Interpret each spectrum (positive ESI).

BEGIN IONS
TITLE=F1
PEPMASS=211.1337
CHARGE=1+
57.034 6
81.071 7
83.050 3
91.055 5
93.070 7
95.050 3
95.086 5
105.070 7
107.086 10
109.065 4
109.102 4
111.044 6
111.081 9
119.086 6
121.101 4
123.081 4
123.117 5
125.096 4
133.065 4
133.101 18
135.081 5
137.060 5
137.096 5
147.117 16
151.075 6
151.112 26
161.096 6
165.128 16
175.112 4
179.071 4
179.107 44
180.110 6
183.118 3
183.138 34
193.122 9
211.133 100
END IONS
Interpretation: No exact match. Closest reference: Methyl jasmonate, CCC=CCC1C(=O)CCC1CC(=O)OC ([M+H]+ 225.1485), shifted by -14.0157 (-CH2). So [M+H]+ of C12H18O3. The link is tentative. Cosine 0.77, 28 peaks. Eluted at 7.4 min.
Annotated peaks: 211.133 precursor; 193.122 C12H17O2+; 179.107 C11H15O2+; 175.112 C12H15O+; 165.128 C11H17O+; 161.096 C11H13O+; 151.112 C10H15O+; 151.075 C9H11O2+; 147.117 C11H15+; 137.096 C9H13O+; 137.060 C8H9O2+; 135.081 C9H11O+; 133.101 C10H13+; 123.117 C9H15+; 123.081 C8H11O+; 121.101 C9H13+; 119.086 C9H11+; 111.081 C7H11O+; 109.102 C8H13+; 109.065 C7H9O+; 107.086 C8H11+; 105.070 C8H9+; 95.086 C7H11+; 95.050 C6H7O+; 93.070 C7H9+; 91.055 C7H7+; 83.050 C5H7O+; 81.071 C6H9+; 57.034 C3H5O+

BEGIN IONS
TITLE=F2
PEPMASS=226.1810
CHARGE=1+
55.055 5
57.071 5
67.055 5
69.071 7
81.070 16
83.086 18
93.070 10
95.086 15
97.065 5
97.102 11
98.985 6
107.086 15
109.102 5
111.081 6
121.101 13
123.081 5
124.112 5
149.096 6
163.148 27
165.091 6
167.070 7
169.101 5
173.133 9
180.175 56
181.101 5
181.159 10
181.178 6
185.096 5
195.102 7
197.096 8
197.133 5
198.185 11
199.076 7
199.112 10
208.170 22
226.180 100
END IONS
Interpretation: The ion is C13H24NO2+. Eluted at 7.3 min.
Annotated peaks: 226.180 precursor; 208.170 C13H22NO+; 198.185 C12H24NO+; 181.159 C12H21O+; 180.175 C12H22N+; 173.133 C13H17+; 163.148 C12H19+; 149.096 C10H13O+; 124.112 C8H14N+; 123.081 C8H11O+; 121.101 C9H13+; 111.081 C7H11O+; 109.102 C8H13+; 107.086 C8H11+; 97.102 C7H13+; 97.065 C6H9O+; 95.086 C7H11+; 93.070 C7H9+; 83.086 C6H11+; 81.070 C6H9+; 69.071 C5H9+; 67.055 C5H7+; 57.071 C4H9+; 55.055 C4H7+

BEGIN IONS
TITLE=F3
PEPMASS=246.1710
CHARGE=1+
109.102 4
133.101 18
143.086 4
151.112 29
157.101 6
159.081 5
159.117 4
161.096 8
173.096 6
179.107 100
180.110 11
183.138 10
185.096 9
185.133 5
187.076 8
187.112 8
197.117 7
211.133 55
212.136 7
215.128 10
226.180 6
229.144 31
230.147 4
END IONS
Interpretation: Ion C12H24NO4+, likely [M+NH4]+ of C12H20O4; structure open. Eluted at 7.4 min.
Annotated peaks: 229.144 C12H21O4+; 215.128 C11H19O4+; 211.133 C12H19O3+; 197.117 C11H17O3+; 183.138 C11H19O2+; 179.107 C11H15O2+; 161.096 C11H13O+; 157.101 C12H13+; 151.112 C10H15O+; 143.086 C11H11+; 133.101 C10H13+; 109.102 C8H13+

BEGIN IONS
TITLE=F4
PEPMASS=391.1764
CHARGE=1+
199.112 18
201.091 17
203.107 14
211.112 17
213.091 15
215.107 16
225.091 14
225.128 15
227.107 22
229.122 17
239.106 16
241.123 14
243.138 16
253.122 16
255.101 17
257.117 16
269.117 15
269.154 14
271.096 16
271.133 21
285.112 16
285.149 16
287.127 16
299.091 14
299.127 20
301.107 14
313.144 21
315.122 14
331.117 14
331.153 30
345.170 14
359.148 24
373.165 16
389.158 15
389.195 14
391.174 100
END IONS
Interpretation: Ion C21H27O7+, likely [M+H]+ of C21H26O7; structure open. Eluted at 7.4 min.
Candidates for C21H26O7 [M+H]+, with the chance of each: 16% Salvinorin B, COC(=O)C1CC(O)C(=O)C2C1(C)CCC1C(=O)OC(c3ccoc3)CC12C; 84% other
Annotated peaks: 391.174 precursor; 373.165 C21H25O6+; 359.148 C20H23O6+; 345.170 C20H25O5+; 331.153 C19H23O5+; 331.117 C18H19O6+; 315.122 C18H19O5+; 313.144 C19H21O4+; 301.107 C17H17O5+; 299.127 C18H19O4+; 287.127 C17H19O4+; 285.149 C18H21O3+; 285.112 C17H17O4+; 271.133 C17H19O3+; 271.096 C16H15O4+; 269.154 C18H21O2+; 269.117 C17H17O3+; 257.117 C16H17O3+; 255.101 C16H15O3+; 253.122 C17H17O2+; 243.138 C16H19O2+; 241.123 C16H17O2+; 239.106 C16H15O2+; 229.122 C15H17O2+; 227.107 C15H15O2+; 225.128 C16H17O+; 225.091 C15H13O2+; 215.107 C14H15O2+; 213.091 C14H13O2+; 211.112 C15H15O+; 203.107 C13H15O2+; 201.091 C13H13O2+; 199.112 C14H15O+

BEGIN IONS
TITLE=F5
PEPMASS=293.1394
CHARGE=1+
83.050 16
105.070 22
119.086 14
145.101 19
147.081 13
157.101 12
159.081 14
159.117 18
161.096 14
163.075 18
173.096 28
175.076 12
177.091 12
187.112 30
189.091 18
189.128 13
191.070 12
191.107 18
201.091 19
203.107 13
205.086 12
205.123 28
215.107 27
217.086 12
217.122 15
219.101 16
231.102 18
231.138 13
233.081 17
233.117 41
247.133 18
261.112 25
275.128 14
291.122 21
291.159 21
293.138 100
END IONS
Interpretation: The ion is C16H21O5+. Eluted at 7.5 min.
Annotated peaks: 293.138 precursor; 275.128 C16H19O4+; 261.112 C15H17O4+; 247.133 C15H19O3+; 233.117 C14H17O3+; 233.081 C13H13O4+; 231.138 C15H19O2+; 231.102 C14H15O3+; 219.101 C13H15O3+; 217.122 C14H17O2+; 217.086 C13H13O3+; 215.107 C14H15O2+; 205.123 C13H17O2+; 205.086 C12H13O3+; 203.107 C13H15O2+; 201.091 C13H13O2+; 191.107 C12H15O2+; 191.070 C11H11O3+; 189.128 C13H17O+; 189.091 C12H13O2+; 187.112 C13H15O+; 177.091 C11H13O2+; 175.076 C11H11O2+; 173.096 C12H13O+; 163.075 C10H11O2+; 161.096 C11H13O+; 159.117 C12H15+; 159.081 C11H11O+; 157.101 C12H13+; 147.081 C10H11O+; 145.101 C11H13+; 119.086 C9H11+; 105.070 C8H9+; 83.050 C5H7O+

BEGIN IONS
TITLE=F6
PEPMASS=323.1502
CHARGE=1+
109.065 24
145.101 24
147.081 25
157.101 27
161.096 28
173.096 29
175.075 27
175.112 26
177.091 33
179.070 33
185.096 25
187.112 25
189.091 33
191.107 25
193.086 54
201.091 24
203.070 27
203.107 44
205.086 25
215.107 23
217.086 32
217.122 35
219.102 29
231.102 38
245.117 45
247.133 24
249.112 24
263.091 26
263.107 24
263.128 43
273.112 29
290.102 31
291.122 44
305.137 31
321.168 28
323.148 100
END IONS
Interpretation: Ion C17H23O6+, likely [M+H]+ of C17H22O6; structure open. Eluted at 7.3 min.
Annotated peaks: 323.148 precursor; 291.122 C16H19O5+; 273.112 C16H17O4+; 263.128 C15H19O4+; 263.091 C14H15O5+; 249.112 C14H17O4+; 247.133 C15H19O3+; 245.117 C15H17O3+; 231.102 C14H15O3+; 219.102 C13H15O3+; 217.122 C14H17O2+; 217.086 C13H13O3+; 215.107 C14H15O2+; 205.086 C12H13O3+; 203.107 C13H15O2+; 203.070 C12H11O3+; 201.091 C13H13O2+; 193.086 C11H13O3+; 191.107 C12H15O2+; 189.091 C12H13O2+; 187.112 C13H15O+; 185.096 C13H13O+; 179.070 C10H11O3+; 177.091 C11H13O2+; 175.112 C12H15O+; 175.075 C11H11O2+; 173.096 C12H13O+; 161.096 C11H13O+; 157.101 C12H13+; 147.081 C10H11O+; 145.101 C11H13+; 109.065 C7H9O+

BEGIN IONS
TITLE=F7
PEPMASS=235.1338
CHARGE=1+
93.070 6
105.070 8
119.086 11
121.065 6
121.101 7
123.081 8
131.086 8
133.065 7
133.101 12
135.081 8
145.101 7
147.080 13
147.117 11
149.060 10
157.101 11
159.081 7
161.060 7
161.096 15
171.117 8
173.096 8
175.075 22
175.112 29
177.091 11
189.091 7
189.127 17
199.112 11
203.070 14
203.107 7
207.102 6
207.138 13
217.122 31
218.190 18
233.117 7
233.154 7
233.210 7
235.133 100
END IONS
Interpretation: The ion is C14H19O3+. Eluted at 7.4 min.
Annotated peaks: 235.133 precursor; 217.122 C14H17O2+; 207.138 C13H19O2+; 207.102 C12H15O3+; 203.107 C13H15O2+; 199.112 C14H15O+; 189.127 C13H17O+; 189.091 C12H13O2+; 177.091 C11H13O2+; 175.112 C12H15O+; 175.075 C11H11O2+; 173.096 C12H13O+; 171.117 C13H15+; 161.096 C11H13O+; 161.060 C10H9O2+; 159.081 C11H11O+; 157.101 C12H13+; 149.060 C9H9O2+; 147.117 C11H15+; 147.080 C10H11O+; 145.101 C11H13+; 135.081 C9H11O+; 133.101 C10H13+; 133.065 C9H9O+; 131.086 C10H11+; 123.081 C8H11O+; 121.101 C9H13+; 121.065 C8H9O+; 119.086 C9H11+; 105.070 C8H9+; 93.070 C7H9+

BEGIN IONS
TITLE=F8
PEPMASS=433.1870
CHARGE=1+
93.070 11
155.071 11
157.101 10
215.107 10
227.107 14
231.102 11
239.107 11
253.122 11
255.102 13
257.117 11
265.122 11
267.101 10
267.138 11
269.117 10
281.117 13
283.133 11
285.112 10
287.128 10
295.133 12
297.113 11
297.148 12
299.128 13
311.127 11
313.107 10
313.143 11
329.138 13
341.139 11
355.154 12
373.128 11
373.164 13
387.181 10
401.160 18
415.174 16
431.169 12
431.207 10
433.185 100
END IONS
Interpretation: The ion is C23H29O8+. Eluted at 7.4 min.
Annotated peaks: 433.185 precursor; 415.174 C23H27O7+; 401.160 C22H25O7+; 387.181 C22H27O6+; 373.164 C21H25O6+; 373.128 C20H21O7+; 355.154 C21H23O5+; 341.139 C20H21O5+; 329.138 C19H21O5+; 313.143 C19H21O4+; 313.107 C18H17O5+; 311.127 C19H19O4+; 299.128 C18H19O4+; 297.148 C19H21O3+; 297.113 C18H17O4+; 295.133 C19H19O3+; 287.128 C17H19O4+; 285.112 C17H17O4+; 283.133 C18H19O3+; 281.117 C18H17O3+; 269.117 C17H17O3+; 267.138 C18H19O2+; 267.101 C17H15O3+; 265.122 C18H17O2+; 257.117 C16H17O3+; 255.102 C16H15O3+; 253.122 C17H17O2+; 239.107 C16H15O2+; 231.102 C14H15O3+; 227.107 C15H15O2+; 215.107 C14H15O2+; 157.101 C12H13+; 155.071 C8H11O3+; 93.070 C7H9+

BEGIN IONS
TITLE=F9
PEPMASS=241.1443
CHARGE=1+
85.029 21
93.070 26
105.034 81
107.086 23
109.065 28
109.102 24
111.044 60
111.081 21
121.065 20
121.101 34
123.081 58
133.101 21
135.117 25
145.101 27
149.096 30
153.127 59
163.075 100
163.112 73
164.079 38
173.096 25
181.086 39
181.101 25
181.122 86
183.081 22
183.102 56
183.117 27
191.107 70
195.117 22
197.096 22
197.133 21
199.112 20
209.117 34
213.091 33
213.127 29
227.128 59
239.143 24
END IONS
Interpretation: Ion C13H21O4+, likely [M+H]+ of C13H20O4; structure open. Eluted at 7.4 min.
Annotated peaks: 227.128 C12H19O4+; 209.117 C12H17O3+; 191.107 C12H15O2+; 183.102 C10H15O3+; 181.122 C11H17O2+; 181.086 C10H13O3+; 173.096 C12H13O+; 163.112 C11H15O+; 163.075 C10H11O2+; 153.127 C10H17O+; 149.096 C10H13O+; 145.101 C11H13+; 135.117 C10H15+; 133.101 C10H13+; 123.081 C8H11O+; 121.101 C9H13+; 121.065 C8H9O+; 111.081 C7H11O+; 111.044 C6H7O2+; 109.102 C8H13+; 109.065 C7H9O+; 107.086 C8H11+; 105.034 C7H5O+; 93.070 C7H9+; 85.029 C4H5O2+

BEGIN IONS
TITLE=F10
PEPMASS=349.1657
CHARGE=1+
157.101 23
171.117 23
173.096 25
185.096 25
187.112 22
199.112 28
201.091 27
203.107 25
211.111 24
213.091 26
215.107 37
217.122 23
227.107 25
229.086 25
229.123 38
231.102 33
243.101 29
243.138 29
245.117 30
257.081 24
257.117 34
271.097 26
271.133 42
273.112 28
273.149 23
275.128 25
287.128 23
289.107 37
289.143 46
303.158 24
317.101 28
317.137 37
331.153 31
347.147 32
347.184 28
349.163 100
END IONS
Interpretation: Unassigned. Eluted at 7.3 min.

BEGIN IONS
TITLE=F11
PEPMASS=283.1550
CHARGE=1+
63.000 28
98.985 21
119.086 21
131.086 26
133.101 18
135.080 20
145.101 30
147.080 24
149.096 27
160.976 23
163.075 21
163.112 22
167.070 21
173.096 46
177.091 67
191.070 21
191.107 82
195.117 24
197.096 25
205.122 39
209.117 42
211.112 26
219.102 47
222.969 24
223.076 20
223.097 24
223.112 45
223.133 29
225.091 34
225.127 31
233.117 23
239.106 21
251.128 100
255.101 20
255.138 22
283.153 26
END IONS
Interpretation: Ion C15H23O5+, likely [M+H]+ of C15H22O5; structure open. Eluted at 7.4 min.
Annotated peaks: 283.153 precursor; 251.128 C14H19O4+; 233.117 C14H17O3+; 223.133 C13H19O3+; 223.097 C12H15O4+; 219.102 C13H15O3+; 211.112 C15H15O+; 209.117 C12H17O3+; 205.122 C13H17O2+; 197.096 C14H13O+; 191.107 C12H15O2+; 177.091 C11H13O2+; 173.096 C12H13O+; 167.070 C9H11O3+; 163.112 C11H15O+; 163.075 C10H11O2+; 149.096 C10H13O+; 147.080 C10H11O+; 145.101 C11H13+; 135.080 C9H11O+; 133.101 C10H13+; 131.086 C10H11+; 119.086 C9H11+

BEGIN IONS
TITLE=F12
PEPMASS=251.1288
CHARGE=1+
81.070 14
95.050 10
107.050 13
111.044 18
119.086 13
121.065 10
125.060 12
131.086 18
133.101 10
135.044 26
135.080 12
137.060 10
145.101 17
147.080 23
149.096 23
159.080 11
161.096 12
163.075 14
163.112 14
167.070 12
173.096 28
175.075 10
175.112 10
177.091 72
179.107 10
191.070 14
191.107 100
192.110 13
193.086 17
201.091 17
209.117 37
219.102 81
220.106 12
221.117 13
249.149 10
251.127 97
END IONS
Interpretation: The ion is C14H19O4+. Eluted at 7.4 min.
Annotated peaks: 251.127 precursor; 221.117 C13H17O3+; 219.102 C13H15O3+; 209.117 C12H17O3+; 201.091 C13H13O2+; 193.086 C11H13O3+; 191.107 C12H15O2+; 191.070 C11H11O3+; 179.107 C11H15O2+; 177.091 C11H13O2+; 175.112 C12H15O+; 175.075 C11H11O2+; 173.096 C12H13O+; 167.070 C9H11O3+; 163.112 C11H15O+; 163.075 C10H11O2+; 161.096 C11H13O+; 159.080 C11H11O+; 149.096 C10H13O+; 147.080 C10H11O+; 145.101 C11H13+; 137.060 C8H9O2+; 135.080 C9H11O+; 135.044 C8H7O2+; 133.101 C10H13+; 131.086 C10H11+; 125.060 C7H9O2+; 121.065 C8H9O+; 119.086 C9H11+; 111.044 C6H7O2+; 107.050 C7H7O+; 95.050 C6H7O+; 81.070 C6H9+

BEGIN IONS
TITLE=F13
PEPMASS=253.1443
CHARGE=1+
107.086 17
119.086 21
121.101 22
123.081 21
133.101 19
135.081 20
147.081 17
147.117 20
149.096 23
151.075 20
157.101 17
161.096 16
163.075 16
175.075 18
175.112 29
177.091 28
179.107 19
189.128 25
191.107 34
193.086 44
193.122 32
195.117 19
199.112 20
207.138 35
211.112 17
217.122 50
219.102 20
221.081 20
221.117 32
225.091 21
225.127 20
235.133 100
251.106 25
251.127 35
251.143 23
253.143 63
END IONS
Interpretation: The ion is C14H21O4+. Eluted at 7.4 min.
Annotated peaks: 253.143 precursor; 235.133 C14H19O3+; 221.117 C13H17O3+; 219.102 C13H15O3+; 217.122 C14H17O2+; 207.138 C13H19O2+; 199.112 C14H15O+; 193.122 C12H17O2+; 193.086 C11H13O3+; 191.107 C12H15O2+; 189.128 C13H17O+; 179.107 C11H15O2+; 177.091 C11H13O2+; 175.112 C12H15O+; 175.075 C11H11O2+; 163.075 C10H11O2+; 161.096 C11H13O+; 157.101 C12H13+; 151.075 C9H11O2+; 149.096 C10H13O+; 147.117 C11H15+; 147.081 C10H11O+; 135.081 C9H11O+; 133.101 C10H13+; 123.081 C8H11O+; 121.101 C9H13+; 119.086 C9H11+; 107.086 C8H11+

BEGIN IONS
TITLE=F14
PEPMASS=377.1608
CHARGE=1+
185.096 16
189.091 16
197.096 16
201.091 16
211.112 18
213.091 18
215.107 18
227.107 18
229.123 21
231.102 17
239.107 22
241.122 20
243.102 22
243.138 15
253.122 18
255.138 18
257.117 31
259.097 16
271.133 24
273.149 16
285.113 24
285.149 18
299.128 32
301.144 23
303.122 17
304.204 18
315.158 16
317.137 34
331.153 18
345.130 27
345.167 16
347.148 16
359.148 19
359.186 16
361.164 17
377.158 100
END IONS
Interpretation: The ion is C20H25O7+. Eluted at 7.3 min.
Annotated peaks: 377.158 precursor; 359.148 C20H23O6+; 347.148 C19H23O6+; 317.137 C18H21O5+; 315.158 C19H23O4+; 303.122 C17H19O5+; 301.144 C18H21O4+; 299.128 C18H19O4+; 285.149 C18H21O3+; 285.113 C17H17O4+; 273.149 C17H21O3+; 271.133 C17H19O3+; 259.097 C15H15O4+; 257.117 C16H17O3+; 255.138 C17H19O2+; 253.122 C17H17O2+; 243.138 C16H19O2+; 243.102 C15H15O3+; 241.122 C16H17O2+; 239.107 C16H15O2+; 231.102 C14H15O3+; 229.123 C15H17O2+; 227.107 C15H15O2+; 215.107 C14H15O2+; 213.091 C14H13O2+; 211.112 C15H15O+; 201.091 C13H13O2+; 197.096 C14H13O+; 189.091 C12H13O2+; 185.096 C13H13O+

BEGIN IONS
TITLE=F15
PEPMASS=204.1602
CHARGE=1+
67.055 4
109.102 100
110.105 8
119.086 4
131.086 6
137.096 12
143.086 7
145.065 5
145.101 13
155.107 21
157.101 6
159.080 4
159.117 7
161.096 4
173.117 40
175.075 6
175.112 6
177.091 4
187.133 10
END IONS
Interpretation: Ion C10H22NO3+, likely [M+NH4]+ of C10H18O3; structure open. Eluted at 7.3 min.
Annotated peaks: 187.133 C10H19O3+; 173.117 C9H17O3+; 155.107 C9H15O2+; 137.096 C9H13O+; 119.086 C9H11+; 109.102 C8H13+; 67.055 C5H7+

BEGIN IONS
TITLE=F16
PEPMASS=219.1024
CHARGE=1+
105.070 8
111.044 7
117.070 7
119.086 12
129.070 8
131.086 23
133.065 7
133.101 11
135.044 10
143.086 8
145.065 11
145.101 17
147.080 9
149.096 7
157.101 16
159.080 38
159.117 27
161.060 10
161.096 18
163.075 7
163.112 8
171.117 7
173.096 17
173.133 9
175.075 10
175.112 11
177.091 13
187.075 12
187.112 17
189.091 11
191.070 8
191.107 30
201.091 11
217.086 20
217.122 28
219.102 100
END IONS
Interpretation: The ion is C13H15O3+. Eluted at 7.4 min.
Annotated peaks: 219.102 precursor; 201.091 C13H13O2+; 191.107 C12H15O2+; 191.070 C11H11O3+; 189.091 C12H13O2+; 187.075 C12H11O2+; 177.091 C11H13O2+; 175.112 C12H15O+; 175.075 C11H11O2+; 173.096 C12H13O+; 163.112 C11H15O+; 163.075 C10H11O2+; 161.096 C11H13O+; 161.060 C10H9O2+; 159.080 C11H11O+; 157.101 C12H13+; 149.096 C10H13O+; 147.080 C10H11O+; 145.101 C11H13+; 145.065 C10H9O+; 143.086 C11H11+; 135.044 C8H7O2+; 133.101 C10H13+; 133.065 C9H9O+; 131.086 C10H11+; 129.070 C10H9+; 119.086 C9H11+; 117.070 C9H9+; 111.044 C6H7O2+; 105.070 C8H9+

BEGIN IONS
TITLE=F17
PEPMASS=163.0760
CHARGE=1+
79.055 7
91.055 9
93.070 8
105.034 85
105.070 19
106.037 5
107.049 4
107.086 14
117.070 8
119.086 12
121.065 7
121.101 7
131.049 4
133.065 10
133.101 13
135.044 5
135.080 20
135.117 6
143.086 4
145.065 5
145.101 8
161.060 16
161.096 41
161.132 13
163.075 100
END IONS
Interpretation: The ion is C10H11O2+. May be an in-source fragment. Eluted at 7.5 min.
Annotated peaks: 163.075 precursor; 145.065 C10H9O+; 135.080 C9H11O+; 135.044 C8H7O2+; 133.065 C9H9O+; 131.049 C9H7O+; 121.065 C8H9O+; 119.086 C9H11+; 117.070 C9H9+; 107.086 C8H11+; 107.049 C7H7O+; 105.070 C8H9+; 105.034 C7H5O+; 93.070 C7H9+; 91.055 C7H7+; 79.055 C6H7+

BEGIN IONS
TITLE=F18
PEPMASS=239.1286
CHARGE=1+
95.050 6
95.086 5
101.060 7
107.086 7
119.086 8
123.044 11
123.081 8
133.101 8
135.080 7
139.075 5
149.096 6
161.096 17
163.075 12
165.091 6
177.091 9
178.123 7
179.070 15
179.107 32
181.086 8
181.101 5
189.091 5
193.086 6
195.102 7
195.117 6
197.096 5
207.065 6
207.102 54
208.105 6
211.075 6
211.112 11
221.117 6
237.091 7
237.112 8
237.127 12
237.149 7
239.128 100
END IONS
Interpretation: Ion C13H19O4+, likely [M+H]+ of C13H18O4; structure open. Eluted at 7.3 min.
Annotated peaks: 239.128 precursor; 221.117 C13H17O3+; 207.102 C12H15O3+; 195.102 C11H15O3+; 193.086 C11H13O3+; 189.091 C12H13O2+; 181.086 C10H13O3+; 179.107 C11H15O2+; 179.070 C10H11O3+; 177.091 C11H13O2+; 165.091 C10H13O2+; 163.075 C10H11O2+; 161.096 C11H13O+; 149.096 C10H13O+; 139.075 C8H11O2+; 135.080 C9H11O+; 133.101 C10H13+; 123.081 C8H11O+; 123.044 C7H7O2+; 119.086 C9H11+; 107.086 C8H11+; 101.060 C5H9O2+; 95.086 C7H11+; 95.050 C6H7O+

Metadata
Listed for the study as a whole: Synechococcus, environmental samples
Mass spectrometer: Q Exactive HF-X
Preparation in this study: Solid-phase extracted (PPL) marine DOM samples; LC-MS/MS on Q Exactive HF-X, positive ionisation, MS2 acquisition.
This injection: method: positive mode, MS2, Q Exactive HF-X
Dataset: DOM Interlab-LCMS 2021 - lab 18
